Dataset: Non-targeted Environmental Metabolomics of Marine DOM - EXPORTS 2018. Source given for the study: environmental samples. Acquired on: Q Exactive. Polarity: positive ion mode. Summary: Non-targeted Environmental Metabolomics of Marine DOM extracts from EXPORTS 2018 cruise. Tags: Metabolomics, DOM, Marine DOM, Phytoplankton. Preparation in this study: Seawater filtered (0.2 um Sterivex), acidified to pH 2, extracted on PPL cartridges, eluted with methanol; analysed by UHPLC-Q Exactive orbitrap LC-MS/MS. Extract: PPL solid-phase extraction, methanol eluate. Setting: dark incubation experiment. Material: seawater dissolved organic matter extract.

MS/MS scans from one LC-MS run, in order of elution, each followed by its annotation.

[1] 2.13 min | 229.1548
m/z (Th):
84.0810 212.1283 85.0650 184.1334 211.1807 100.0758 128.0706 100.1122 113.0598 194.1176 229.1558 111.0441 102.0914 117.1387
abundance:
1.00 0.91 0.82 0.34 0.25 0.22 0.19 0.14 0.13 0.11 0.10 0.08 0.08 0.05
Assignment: The ion is C11H21N2O3+. Estimated probability 1.00.
Annotated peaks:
84.0810 = C5H10N+
85.0650 = C5H9O+
100.0758 = C5H10NO+
100.1122 = C6H14N+
102.0914 = C5H12NO+
111.0441 = C6H7O2+
113.0598 = C6H9O2+
117.1387 = C6H17N2+
128.0706 = C6H10NO2+
184.1334 = C10H18NO2+ loss of CH3NO
194.1176 = C11H16NO2+ loss of H2O + NH3
212.1283 = C11H18NO3+ loss of NH3
229.1558 = C11H21N2O3+ precursor

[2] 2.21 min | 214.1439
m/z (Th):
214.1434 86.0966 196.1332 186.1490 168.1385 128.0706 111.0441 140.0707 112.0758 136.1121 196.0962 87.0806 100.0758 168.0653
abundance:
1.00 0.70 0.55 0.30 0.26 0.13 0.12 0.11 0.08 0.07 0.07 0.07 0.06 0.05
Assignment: The ion is C11H20NO3+. Estimated probability 1.00.
Annotated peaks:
86.0966 = C5H12N+
87.0806 = C5H11O+
100.0758 = C5H10NO+
111.0441 = C6H7O2+
112.0758 = C6H10NO+
128.0706 = C6H10NO2+ loss of C5H10O
136.1121 = C9H14N+ loss of C2H6O3
140.0707 = C7H10NO2+ loss of C4H10O
168.1385 = C10H18NO+ loss of CH2O2
186.1490 = C10H20NO2+ loss of CO
196.1332 = C11H18NO2+ loss of H2O
214.1434 = C11H20NO3+ precursor

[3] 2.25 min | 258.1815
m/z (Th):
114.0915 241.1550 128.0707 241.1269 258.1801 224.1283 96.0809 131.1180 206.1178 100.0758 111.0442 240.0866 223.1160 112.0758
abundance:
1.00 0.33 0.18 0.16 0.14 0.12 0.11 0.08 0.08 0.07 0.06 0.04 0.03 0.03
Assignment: C12H24N3O3+; most likely C12H23N3O3 as [M+H]+. No structure assigned. Class: Fatty Acyls. Estimated probability 0.95.
Annotated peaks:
96.0809 = C6H10N+
100.0758 = C5H10NO+
111.0442 = C6H7O2+
114.0915 = C6H12NO+
128.0707 = C6H10NO2+
131.1180 = C6H15N2O+
241.1550 = C12H21N2O3+ loss of NH3
258.1801 = C12H24N3O3+ precursor
Chance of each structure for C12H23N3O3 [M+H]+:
NC(=O)CCCCCNC(=O)CCCCC(N)=O (in silico) 18%
other 82%

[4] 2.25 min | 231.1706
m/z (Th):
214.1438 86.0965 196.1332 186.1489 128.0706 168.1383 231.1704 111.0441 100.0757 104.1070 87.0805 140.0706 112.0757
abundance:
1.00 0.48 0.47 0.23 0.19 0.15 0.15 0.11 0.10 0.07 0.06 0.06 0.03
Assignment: C11H23N2O3+; most likely C11H22N2O3 as [M+H]+. No structure assigned. Class: Fatty Acyls. Estimated probability 0.73.
Annotated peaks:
86.0965 = C5H12N+
87.0805 = C5H11O+
100.0757 = C5H10NO+
104.1070 = C5H14NO+
111.0441 = C6H7O2+
128.0706 = C6H10NO2+
168.1383 = C10H18NO+ loss of CH5NO2
186.1489 = C10H20NO2+ loss of CH3NO
196.1332 = C11H18NO2+ loss of H2O + NH3
214.1438 = C11H20NO3+ loss of NH3
231.1704 = C11H23N2O3+ precursor
Chance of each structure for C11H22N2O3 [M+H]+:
NC(=O)CCCCC(=O)NCCCCCO (in silico) 14%
other 86%

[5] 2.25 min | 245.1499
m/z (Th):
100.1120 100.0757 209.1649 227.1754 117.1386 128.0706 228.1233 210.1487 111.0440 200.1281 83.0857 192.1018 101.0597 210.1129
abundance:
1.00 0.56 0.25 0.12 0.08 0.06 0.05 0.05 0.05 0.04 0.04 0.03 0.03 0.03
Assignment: The ion is C11H21N2O4+. Estimated probability 1.00.
Annotated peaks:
83.0857 = C6H11+
100.0757 = C5H10NO+
100.1120 = C6H14N+
111.0440 = C6H7O2+
117.1386 = C6H17N2+
128.0706 = C6H10NO2+
200.1281 = C10H18NO3+ loss of CH3NO
228.1233 = C11H18NO4+ loss of NH3

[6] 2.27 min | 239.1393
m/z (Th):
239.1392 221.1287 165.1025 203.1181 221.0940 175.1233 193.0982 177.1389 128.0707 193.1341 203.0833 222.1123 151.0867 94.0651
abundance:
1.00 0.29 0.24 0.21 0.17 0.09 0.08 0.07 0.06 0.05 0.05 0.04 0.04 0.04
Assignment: The ion is C12H19N2O3+. Estimated probability 0.99.
Annotated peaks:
94.0651 = C6H8N+
128.0707 = C6H10NO2+
151.0867 = C8H11N2O+ loss of C4H8O2
165.1025 = C9H13N2O+ loss of C3H6O2
175.1233 = C11H15N2+ loss of CH2O2 + H2O
177.1389 = C11H17N2+ loss of CH2O3
193.0982 = C10H13N2O2+ loss of C2H6O
193.1341 = C11H17N2O+ loss of CH2O2
203.1181 = C12H15N2O+ loss of 2 H2O
221.1287 = C12H17N2O2+ loss of H2O
222.1123 = C12H16NO3+ loss of NH3
239.1392 = C12H19N2O3+ precursor

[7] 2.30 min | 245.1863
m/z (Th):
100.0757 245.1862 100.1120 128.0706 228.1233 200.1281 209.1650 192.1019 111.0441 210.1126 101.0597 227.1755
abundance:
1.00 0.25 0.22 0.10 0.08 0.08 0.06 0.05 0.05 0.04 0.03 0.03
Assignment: C12H25N2O3+; most likely C12H24N2O3 as [M+H]+. No structure assigned. Estimated probability 0.95.
Annotated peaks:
100.0757 = C5H10NO+
100.1120 = C6H14N+
111.0441 = C6H7O2+
128.0706 = C6H10NO2+
200.1281 = C10H18NO3+ loss of C2H7N
209.1650 = C12H21N2O+ loss of 2 H2O
245.1862 = C12H25N2O3+ precursor
Chance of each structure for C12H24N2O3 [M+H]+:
6-(6-aminohexylamino)-6-oxohexanoic acid, NCCCCCCNC(=O)CCCCC(=O)O (in silico) 17%
other 83%

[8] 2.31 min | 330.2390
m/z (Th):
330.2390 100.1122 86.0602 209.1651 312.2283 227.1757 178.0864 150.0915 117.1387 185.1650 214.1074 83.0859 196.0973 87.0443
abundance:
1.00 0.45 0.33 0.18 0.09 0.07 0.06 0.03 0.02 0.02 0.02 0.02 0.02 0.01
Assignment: The ion is C16H32N3O4+. Estimated probability 0.99.
Annotated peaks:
86.0602 = C4H8NO+
100.1122 = C6H14N+
117.1387 = C6H17N2+
150.0915 = C9H12NO+
178.0864 = C10H12NO2+
185.1650 = C10H21N2O+
209.1651 = C12H21N2O+
214.1074 = C10H16NO4+
227.1757 = C12H23N2O2+
312.2283 = C16H30N3O3+ loss of H2O
330.2390 = C16H32N3O4+ precursor

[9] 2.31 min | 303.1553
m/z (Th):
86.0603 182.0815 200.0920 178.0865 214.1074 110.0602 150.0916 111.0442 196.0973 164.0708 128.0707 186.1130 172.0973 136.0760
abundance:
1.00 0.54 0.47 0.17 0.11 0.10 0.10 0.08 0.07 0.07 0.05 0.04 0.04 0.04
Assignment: C13H23N2O6+; most likely C13H22N2O6 as [M+H]+. No structure assigned. Class: Carboxylic acids and derivatives. Estimated probability 0.96.
Annotated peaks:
86.0603 = C4H8NO+
110.0602 = C6H8NO+
111.0442 = C6H7O2+
128.0707 = C6H10NO2+
150.0916 = C9H12NO+
164.0708 = C9H10NO2+
178.0865 = C10H12NO2+
182.0815 = C9H12NO3+
186.1130 = C9H16NO3+
196.0973 = C10H14NO3+
200.0920 = C9H14NO4+
214.1074 = C10H16NO4+ loss of C3H7NO2
Chance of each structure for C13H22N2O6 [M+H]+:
CC(NC(=O)CCCCC(=O)NCCCC(=O)O)C(=O)O (in silico) 16%
other 84%

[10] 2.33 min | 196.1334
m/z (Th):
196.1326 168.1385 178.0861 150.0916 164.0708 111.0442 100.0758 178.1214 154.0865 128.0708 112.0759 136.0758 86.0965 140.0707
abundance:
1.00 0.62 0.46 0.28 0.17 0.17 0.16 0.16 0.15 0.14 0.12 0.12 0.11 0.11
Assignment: The ion is C11H18NO2+. May be an in-source fragment. Estimated probability 0.99.
Annotated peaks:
86.0965 = C5H12N+
100.0758 = C5H10NO+ loss of C6H8O
111.0442 = C6H7O2+ loss of C5H11N
112.0759 = C6H10NO+ loss of C5H8O
128.0708 = C6H10NO2+ loss of C5H8
136.0758 = C8H10NO+ loss of C3H8O
140.0707 = C7H10NO2+ loss of C4H8
150.0916 = C9H12NO+ loss of C2H6O
154.0865 = C8H12NO2+ loss of C3H6
168.1385 = C10H18NO+ loss of CO
196.1326 = C11H18NO2+ precursor

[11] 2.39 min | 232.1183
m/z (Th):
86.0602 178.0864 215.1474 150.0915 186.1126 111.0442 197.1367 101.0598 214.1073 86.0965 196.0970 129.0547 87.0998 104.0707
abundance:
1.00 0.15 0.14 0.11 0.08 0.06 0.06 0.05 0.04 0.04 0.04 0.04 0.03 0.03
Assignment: C10H18NO5+; most likely C10H17NO5 as [M+H]+. No structure assigned. Class: Carboxylic acids and derivatives. Estimated probability 0.97.
Annotated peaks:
86.0602 = C4H8NO+
101.0598 = C5H9O2+
111.0442 = C6H7O2+
150.0915 = C9H12NO+ loss of CH6O4
178.0864 = C10H12NO2+ loss of 3 H2O
186.1126 = C9H16NO3+ loss of CH2O2
214.1073 = C10H16NO4+ loss of H2O
Chance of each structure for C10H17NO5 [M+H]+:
6-(3-carboxypropylamino)-6-oxohexanoic acid, O=C(O)CCCCC(=O)NCCCC(=O)O (in silico) 15%
other 85%

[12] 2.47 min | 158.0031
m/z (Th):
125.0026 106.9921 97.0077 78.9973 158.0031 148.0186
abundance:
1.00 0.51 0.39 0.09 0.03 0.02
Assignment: Unassigned.

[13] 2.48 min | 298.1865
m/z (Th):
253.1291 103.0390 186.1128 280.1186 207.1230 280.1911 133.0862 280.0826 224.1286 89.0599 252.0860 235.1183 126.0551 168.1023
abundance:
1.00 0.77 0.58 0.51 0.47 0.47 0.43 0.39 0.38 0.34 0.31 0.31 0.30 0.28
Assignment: The ion is C12H28NO7+. Estimated probability 0.96.
Annotated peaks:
89.0599 = C4H9O2+
103.0390 = C4H7O3+
133.0862 = C6H13O3+
168.1023 = C9H14NO2+
186.1128 = C9H16NO3+
207.1230 = C9H19O5+ loss of C3H9NO2
235.1183 = C10H19O6+ loss of C2H9NO
253.1291 = C10H21O7+ loss of C2H7N

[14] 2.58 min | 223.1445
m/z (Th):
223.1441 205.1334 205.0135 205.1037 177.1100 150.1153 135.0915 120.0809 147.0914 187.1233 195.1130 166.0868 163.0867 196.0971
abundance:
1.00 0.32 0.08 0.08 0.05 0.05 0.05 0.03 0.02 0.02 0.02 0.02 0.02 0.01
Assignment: The ion is C12H19N2O2+. Estimated probability 1.00.
Annotated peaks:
120.0809 = C8H10N+
135.0915 = C8H11N2+ loss of C4H8O2
147.0914 = C9H11N2+ loss of C3H8O2
150.1153 = C9H14N2+•
163.0867 = C9H11N2O+ loss of C3H8O
166.0868 = C9H12NO2+ loss of C3H7N
187.1233 = C12H15N2+ loss of 2 H2O
195.1130 = C10H15N2O2+ loss of C2H4
205.1334 = C12H17N2O+ loss of H2O
223.1441 = C12H19N2O2+ precursor

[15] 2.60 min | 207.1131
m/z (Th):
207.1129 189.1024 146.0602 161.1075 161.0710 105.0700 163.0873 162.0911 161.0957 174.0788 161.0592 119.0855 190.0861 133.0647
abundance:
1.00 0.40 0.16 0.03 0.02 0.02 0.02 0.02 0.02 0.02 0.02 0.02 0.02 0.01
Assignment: The ion is C11H15N2O2+. Estimated probability 1.00.
Annotated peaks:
105.0700 = C8H9+
146.0602 = C9H8NO+ loss of C2H7NO
161.0710 = C9H9N2O+ loss of C2H6O
161.1075 = C10H13N2+ loss of CH2O2
162.0911 = C10H12NO+ loss of CH3NO
163.0873 = C9H11N2O+ loss of C2H4O
189.1024 = C11H13N2O+ loss of H2O
207.1129 = C11H15N2O2+ precursor

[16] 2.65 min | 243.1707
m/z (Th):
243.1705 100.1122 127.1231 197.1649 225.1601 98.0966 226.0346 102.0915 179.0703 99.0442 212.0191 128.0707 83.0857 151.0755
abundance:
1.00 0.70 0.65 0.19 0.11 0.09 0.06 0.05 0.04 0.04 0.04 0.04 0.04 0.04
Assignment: C12H23N2O3+; most likely C12H22N2O3 as [M+H]+. No structure assigned. Estimated probability 0.86.
Annotated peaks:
83.0857 = C6H11+
98.0966 = C6H12N+
99.0442 = C5H7O2+
100.1122 = C6H14N+
102.0915 = C5H12NO+
127.1231 = C7H15N2+
128.0707 = C6H10NO2+
151.0755 = C9H11O2+ loss of C3H12N2O
197.1649 = C11H21N2O+ loss of CH2O2
225.1601 = C12H21N2O2+ loss of H2O
243.1705 = C12H23N2O3+ precursor

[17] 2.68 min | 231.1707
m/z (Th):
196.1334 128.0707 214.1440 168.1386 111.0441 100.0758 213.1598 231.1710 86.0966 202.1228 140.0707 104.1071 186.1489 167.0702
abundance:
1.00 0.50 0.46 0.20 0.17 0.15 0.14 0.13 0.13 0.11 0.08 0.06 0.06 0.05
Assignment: The ion is C11H23N2O3+. Class: Fatty Acyls. Estimated probability 1.00.
Annotated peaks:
86.0966 = C5H12N+
100.0758 = C5H10NO+
104.1071 = C5H14NO+
111.0441 = C6H7O2+
128.0707 = C6H10NO2+
168.1386 = C10H18NO+ loss of CH5NO2
186.1489 = C10H20NO2+ loss of CH3NO
196.1334 = C11H18NO2+ loss of H2O + NH3
213.1598 = C11H21N2O2+ loss of H2O
214.1440 = C11H20NO3+ loss of NH3
231.1710 = C11H23N2O3+ precursor
Chance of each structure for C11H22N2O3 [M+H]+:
NC(=O)CCCCC(=O)NCCCCCO (in silico) 14%
other 86%

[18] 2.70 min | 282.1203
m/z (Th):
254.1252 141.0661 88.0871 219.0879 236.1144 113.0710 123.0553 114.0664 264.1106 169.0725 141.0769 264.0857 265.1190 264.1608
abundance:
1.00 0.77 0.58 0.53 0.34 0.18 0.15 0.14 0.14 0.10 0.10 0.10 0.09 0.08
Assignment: C11H16N5O4+; most likely C11H15N5O4 as [M+H]+. No structure assigned. Estimated probability 0.83.
Annotated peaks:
88.0871 = C3H10N3+
113.0710 = C5H9N2O+
114.0664 = C4H8N3O+
123.0553 = C6H7N2O+
141.0661 = C6H9N2O2+
141.0769 = C5H9N4O+
169.0725 = C6H9N4O2+
219.0879 = C10H11N4O2+ loss of CH5NO2
236.1144 = C10H14N5O2+ loss of CH2O2
254.1252 = C10H16N5O3+ loss of CO

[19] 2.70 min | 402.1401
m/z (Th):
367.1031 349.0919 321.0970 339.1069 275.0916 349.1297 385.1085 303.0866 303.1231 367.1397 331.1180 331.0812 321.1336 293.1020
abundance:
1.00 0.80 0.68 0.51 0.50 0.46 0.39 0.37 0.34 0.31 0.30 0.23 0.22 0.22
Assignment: C17H24NO10+; most likely C17H20O10 as [M+NH4]+. No structure assigned. Estimated probability 0.97.
Annotated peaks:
275.0916 = C15H15O5+
293.1020 = C15H17O6+
303.0866 = C16H15O6+ loss of CH9NO4
321.0970 = C16H17O7+ loss of CH7NO3
331.0812 = C17H15O7+ loss of H9NO3
339.1069 = C16H19O8+ loss of CH5NO2
349.0919 = C17H17O8+ loss of 2 H2O + NH3
367.1031 = C17H19O9+ loss of H2O + NH3

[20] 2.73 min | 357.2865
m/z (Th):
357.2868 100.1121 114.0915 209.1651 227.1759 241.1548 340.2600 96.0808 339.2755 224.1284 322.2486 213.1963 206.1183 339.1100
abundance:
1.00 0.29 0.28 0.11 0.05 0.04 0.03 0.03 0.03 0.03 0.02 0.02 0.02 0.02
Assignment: C18H37N4O3+; most likely C18H36N4O3 as [M+H]+. No structure assigned. Estimated probability 0.96.
Annotated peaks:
96.0808 = C6H10N+
100.1121 = C6H14N+
114.0915 = C6H12NO+
209.1651 = C12H21N2O+
213.1963 = C12H25N2O+
227.1759 = C12H23N2O2+
241.1548 = C12H21N2O3+
322.2486 = C18H32N3O2+ loss of H2O + NH3
339.2755 = C18H35N4O2+ loss of H2O
340.2600 = C18H34N3O3+ loss of NH3
357.2868 = C18H37N4O3+ precursor

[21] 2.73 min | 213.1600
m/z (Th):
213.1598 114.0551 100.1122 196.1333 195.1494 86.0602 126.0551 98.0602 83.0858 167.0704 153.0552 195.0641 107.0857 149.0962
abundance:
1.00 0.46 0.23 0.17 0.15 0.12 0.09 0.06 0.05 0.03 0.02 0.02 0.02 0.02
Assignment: The ion is C11H21N2O2+. Estimated probability 1.00.
Annotated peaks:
83.0858 = C6H11+
86.0602 = C4H8NO+
98.0602 = C5H8NO+
100.1122 = C6H14N+
107.0857 = C8H11+
114.0551 = C5H8NO2+ loss of C6H13N
126.0551 = C6H8NO2+ loss of C5H13N
149.0962 = C10H13O+ loss of CH8N2O
195.1494 = C11H19N2O+ loss of H2O
196.1333 = C11H18NO2+ loss of NH3
213.1598 = C11H21N2O2+ precursor

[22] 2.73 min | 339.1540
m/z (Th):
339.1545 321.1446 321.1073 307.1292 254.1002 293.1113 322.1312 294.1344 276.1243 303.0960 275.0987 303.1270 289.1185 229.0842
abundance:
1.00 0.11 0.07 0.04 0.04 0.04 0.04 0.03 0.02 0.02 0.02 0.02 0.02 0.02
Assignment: The ion is C16H23N2O6+. Estimated probability 0.94.
Annotated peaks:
276.1243 = C15H18NO4+ loss of CH5NO2
289.1185 = C15H17N2O4+ loss of CH6O2
294.1344 = C15H20NO5+ loss of CH3NO
307.1292 = C15H19N2O5+ loss of CH4O
321.1446 = C16H21N2O5+ loss of H2O
339.1545 = C16H23N2O6+ precursor
Chance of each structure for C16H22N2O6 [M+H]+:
Pyriferine b, C=C1CCC(OC)C(=O)C1=C(O)C1(C)NC(=O)CCC(N)C(=O)O1 13%
other 87%

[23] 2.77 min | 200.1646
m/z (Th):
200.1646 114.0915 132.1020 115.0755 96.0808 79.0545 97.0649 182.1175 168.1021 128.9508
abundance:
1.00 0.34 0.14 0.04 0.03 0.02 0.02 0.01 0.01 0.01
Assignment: C11H22NO2+; most likely C11H21NO2 as [M+H]+. No structure assigned. Class: Fatty Acyls. Estimated probability 0.94.
Annotated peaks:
79.0545 = C6H7+
96.0808 = C6H10N+
97.0649 = C6H9O+
114.0915 = C6H12NO+ loss of C5H10O
115.0755 = C6H11O2+ loss of C5H11N
132.1020 = C6H14NO2+ loss of C5H8
200.1646 = C11H22NO2+ precursor
Chance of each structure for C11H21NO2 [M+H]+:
6-(cyclopentylamino)hexanoic acid, O=C(O)CCCCCNC1CCCC1 14%
cyclopentyl 6-aminohexanoate, NCCCCCC(=O)OC1CCCC1 3%
other 83%

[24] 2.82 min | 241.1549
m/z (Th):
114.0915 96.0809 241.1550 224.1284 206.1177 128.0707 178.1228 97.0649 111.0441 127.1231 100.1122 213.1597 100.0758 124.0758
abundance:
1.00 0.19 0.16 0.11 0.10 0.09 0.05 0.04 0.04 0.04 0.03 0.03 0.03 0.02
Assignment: The ion is C12H21N2O3+. Estimated probability 1.00.
Annotated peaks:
96.0809 = C6H10N+
114.0915 = C6H12NO+
128.0707 = C6H10NO2+
178.1228 = C11H16NO+ loss of CH5NO2
206.1177 = C12H16NO2+ loss of H2O + NH3
224.1284 = C12H18NO3+ loss of NH3
241.1550 = C12H21N2O3+ precursor

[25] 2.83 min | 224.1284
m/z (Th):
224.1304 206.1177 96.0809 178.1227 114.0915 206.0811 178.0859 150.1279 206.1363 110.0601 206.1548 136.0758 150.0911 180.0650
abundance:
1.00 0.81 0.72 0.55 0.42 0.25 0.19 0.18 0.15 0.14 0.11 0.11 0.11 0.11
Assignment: The ion is C12H18NO3+. Estimated probability 1.00.
Annotated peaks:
96.0809 = C6H10N+
110.0601 = C6H8NO+
114.0915 = C6H12NO+
136.0758 = C8H10NO+ loss of C4H8O2
150.0911 = C9H12NO+ loss of C3H6O2
150.1279 = C10H16N+ loss of C2H2O3
178.0859 = C10H12NO2+ loss of C2H6O
178.1227 = C11H16NO+ loss of CH2O2
180.0650 = C9H10NO3+ loss of C3H8
206.1177 = C12H16NO2+ loss of H2O
224.1304 = C12H18NO3+ precursor

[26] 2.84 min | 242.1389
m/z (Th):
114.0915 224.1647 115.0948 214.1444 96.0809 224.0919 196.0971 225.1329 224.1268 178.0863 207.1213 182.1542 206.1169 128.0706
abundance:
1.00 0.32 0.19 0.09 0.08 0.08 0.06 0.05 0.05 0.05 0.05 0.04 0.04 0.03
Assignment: The ion is C12H20NO4+. Estimated probability 1.00.
Annotated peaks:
96.0809 = C6H10N+
114.0915 = C6H12NO+
178.0863 = C10H12NO2+ loss of C2H8O2
196.0971 = C10H14NO3+ loss of C2H6O
214.1444 = C11H20NO3+ loss of CO
Chance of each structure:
6-(5-carboxypentylamino)-6-oxohexanoic acid, O=C(O)CCCCCNC(=O)CCCCC(=O)O as [M+H-H2O]+ 23%
6-(2,7-dioxoazepan-1-yl)hexanoic acid, O=C(O)CCCCCN1C(=O)CCCCC1=O as [M+H]+ 5%
other 72%

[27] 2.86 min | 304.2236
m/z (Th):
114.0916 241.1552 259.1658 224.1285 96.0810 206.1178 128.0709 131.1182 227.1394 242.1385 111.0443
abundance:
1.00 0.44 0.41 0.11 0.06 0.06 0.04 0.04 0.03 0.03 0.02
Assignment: C14H30N3O4+; most likely C14H26N2O4 as [M+NH4]+. No structure assigned. Estimated probability 0.94.
Annotated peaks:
96.0810 = C6H10N+
114.0916 = C6H12NO+
128.0709 = C6H10NO2+
241.1552 = C12H21N2O3+ loss of C2H9NO
259.1658 = C12H23N2O4+ loss of C2H7N

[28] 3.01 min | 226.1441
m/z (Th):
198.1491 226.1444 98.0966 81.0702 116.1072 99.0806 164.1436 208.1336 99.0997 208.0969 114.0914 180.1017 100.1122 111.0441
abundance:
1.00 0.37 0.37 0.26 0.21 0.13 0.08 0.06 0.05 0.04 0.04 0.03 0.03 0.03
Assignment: The ion is C12H20NO3+. Estimated probability 1.00.
Annotated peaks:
81.0702 = C6H9+
98.0966 = C6H12N+
99.0806 = C6H11O+
116.1072 = C6H14NO+
164.1436 = C11H18N+ loss of CH2O3
198.1491 = C11H20NO2+ loss of CO
208.1336 = C12H18NO2+ loss of H2O
226.1444 = C12H20NO3+ precursor

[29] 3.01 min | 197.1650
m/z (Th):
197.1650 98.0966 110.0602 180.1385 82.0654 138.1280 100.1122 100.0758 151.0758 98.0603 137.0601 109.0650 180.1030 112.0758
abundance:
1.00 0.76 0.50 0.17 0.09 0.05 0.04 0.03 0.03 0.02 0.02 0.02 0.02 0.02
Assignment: The ion is C11H21N2O+. Estimated probability 0.99.
Annotated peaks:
82.0654 = C5H8N+
98.0966 = C6H12N+ loss of C5H9NO
100.0758 = C5H10NO+ loss of C6H11N
100.1122 = C6H14N+ loss of C5H7NO
110.0602 = C6H8NO+ loss of C5H13N
138.1280 = C9H16N+ loss of C2H5NO
180.1385 = C11H18NO+ loss of NH3
197.1650 = C11H21N2O+ precursor

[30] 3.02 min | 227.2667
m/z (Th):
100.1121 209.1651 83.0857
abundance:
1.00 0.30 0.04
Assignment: No annotation.
